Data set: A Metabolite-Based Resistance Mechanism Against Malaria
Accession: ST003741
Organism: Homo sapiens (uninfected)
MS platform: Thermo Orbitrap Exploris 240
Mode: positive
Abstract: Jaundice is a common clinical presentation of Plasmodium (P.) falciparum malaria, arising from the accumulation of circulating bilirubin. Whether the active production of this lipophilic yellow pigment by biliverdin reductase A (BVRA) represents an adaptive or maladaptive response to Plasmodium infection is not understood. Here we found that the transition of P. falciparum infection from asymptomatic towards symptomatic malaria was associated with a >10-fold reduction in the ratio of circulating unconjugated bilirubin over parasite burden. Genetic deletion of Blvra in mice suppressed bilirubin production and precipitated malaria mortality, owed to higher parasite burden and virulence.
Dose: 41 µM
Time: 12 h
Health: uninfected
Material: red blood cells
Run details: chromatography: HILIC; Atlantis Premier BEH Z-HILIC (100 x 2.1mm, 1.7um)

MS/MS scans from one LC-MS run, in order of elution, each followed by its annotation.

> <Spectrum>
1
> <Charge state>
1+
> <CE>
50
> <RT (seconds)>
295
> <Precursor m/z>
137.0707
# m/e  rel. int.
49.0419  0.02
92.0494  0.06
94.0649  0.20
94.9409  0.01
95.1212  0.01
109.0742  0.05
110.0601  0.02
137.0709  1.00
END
The ion is C7H9N2O+.

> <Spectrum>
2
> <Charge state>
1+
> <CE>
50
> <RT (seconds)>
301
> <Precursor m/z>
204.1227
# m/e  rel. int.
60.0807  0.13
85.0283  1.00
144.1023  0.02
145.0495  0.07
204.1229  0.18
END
[M+H]+, C9H17NO4, CC(=O)OC(CC(=O)[O-])C[N+](C)(C)C, Acetylcarnitine [level 2]. (Lipids and lipid-like molecules / Fatty Acyls)

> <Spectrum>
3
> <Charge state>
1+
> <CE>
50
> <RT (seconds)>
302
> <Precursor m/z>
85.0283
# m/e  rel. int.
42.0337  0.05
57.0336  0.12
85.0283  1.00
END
The ion is C4H5O2+.
Structure candidates for C4H4O2 [M+H]+, most likely first: 2(5H)-Furanone, O=C1C=CCO1: 7% | 3-methylcyclopropane-1,2-dione, CC1C(=O)C1=O: 3% | not listed: 90%
